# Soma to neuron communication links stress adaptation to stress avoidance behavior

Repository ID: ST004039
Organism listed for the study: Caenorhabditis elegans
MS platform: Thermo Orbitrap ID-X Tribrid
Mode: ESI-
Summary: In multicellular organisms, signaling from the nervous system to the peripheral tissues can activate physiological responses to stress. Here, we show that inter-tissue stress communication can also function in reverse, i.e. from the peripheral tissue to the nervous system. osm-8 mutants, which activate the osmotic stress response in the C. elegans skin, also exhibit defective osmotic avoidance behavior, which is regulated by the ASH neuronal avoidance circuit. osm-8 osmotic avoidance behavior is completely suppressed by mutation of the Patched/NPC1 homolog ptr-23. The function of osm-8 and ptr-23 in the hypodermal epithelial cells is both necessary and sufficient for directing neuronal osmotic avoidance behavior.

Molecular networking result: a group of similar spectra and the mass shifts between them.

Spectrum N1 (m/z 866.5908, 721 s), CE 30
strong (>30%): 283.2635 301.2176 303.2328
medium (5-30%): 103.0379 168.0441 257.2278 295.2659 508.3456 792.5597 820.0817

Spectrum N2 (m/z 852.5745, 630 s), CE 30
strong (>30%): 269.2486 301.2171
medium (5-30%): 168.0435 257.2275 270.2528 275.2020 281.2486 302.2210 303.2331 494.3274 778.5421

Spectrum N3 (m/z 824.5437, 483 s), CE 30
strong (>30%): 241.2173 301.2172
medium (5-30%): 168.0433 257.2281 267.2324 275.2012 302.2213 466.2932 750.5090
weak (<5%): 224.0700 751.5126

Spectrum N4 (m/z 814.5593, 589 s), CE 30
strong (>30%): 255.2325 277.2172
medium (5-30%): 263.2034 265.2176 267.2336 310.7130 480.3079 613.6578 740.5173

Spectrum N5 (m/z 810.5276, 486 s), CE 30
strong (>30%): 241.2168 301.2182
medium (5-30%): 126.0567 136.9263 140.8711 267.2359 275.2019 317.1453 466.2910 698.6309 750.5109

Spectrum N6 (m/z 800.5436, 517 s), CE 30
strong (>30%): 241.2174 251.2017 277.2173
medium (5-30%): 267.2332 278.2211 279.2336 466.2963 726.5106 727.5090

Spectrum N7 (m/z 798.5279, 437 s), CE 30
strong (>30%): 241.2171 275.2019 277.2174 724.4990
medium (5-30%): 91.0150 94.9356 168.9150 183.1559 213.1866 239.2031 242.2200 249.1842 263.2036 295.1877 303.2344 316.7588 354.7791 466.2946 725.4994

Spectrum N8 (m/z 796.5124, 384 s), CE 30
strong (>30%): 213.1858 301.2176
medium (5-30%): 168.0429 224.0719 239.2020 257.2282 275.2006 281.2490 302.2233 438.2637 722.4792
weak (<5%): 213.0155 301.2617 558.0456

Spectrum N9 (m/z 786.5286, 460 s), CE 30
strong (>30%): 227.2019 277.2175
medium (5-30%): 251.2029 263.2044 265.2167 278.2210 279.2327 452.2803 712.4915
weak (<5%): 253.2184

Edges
N3 = N8 +C2H4 (28.0313)
N2 = N3 +C2H4 (28.0308)
N3 = N6 +C2 (24.0000)
N3 = N5 +CH2 (14.0160)
N1 = N2 +CH2 (14.0163)
N4 = N6 +CH2 (14.0157)
N6 = N9 +CH2 (14.0150)
N6 = N7 +H2 (2.0158)

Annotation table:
N8: phosphatidylcholine; PC 13:0_20:5; C41H72NO8P; [M+CH3COO]-.
N3: Lipid: PC 15:0_20:5 (C43H76NO8P, [M+CH3COO]-).
N2: Fragments: 301.2171 C20H29O2-, 269.2486 C17H33O2-, 257.2275 C19H29-. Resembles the [M+CH3COO]- spectrum of PC 36:5 (m/z 838.5604); the precursor differs by +CH2. Likely C45H80NO8P, observed as [M+CH3COO]-. Suggests one more CH2 (methylated form or homolog). Treat the relationship as a lead only.
N6: Fragments are those of a phosphatidylcholine. Mass fits PC 15:0_18:3, C41H76NO8P, as [M+CH3COO]-.
N5: Head-group and chain ions give phosphatidylcholine: PC 15:0_20:5, C43H76NO8P, [M+HCOO]-.
N1: Fragments: 303.2328 C20H31O2-, 301.2176 C20H29O2-, 283.2635 C18H35O2-, 257.2278 C19H29-, 168.0441 C4H11NO4P-. Likely formula C46H82NO8P ([M+CH3COO]-, ion C48H85NO10P-). Estimated probability 0.96.
N4: Main product ions: 277.2172 C18H29O2-, 267.2336 C17H31O2-, 255.2325 C16H31O2-. Likely formula C42H78NO8P ([M+CH3COO]-, ion C44H81NO10P-). Estimated probability 0.95.
N9: PC 14:0_18:3, C40H74NO8P, [M+CH3COO]-; phosphatidylcholine by its class-specific fragments.
N7: Assigned ions: 466.2946 C22H45NO7P-, 277.2174 C18H29O2-, 275.2019 C18H27O2-, 241.2171 C15H29O2-, 213.1866 C13H25O2-. Likely formula C41H74NO8P ([M+CH3COO]-, ion C43H77NO10P-). Estimated probability 0.94.
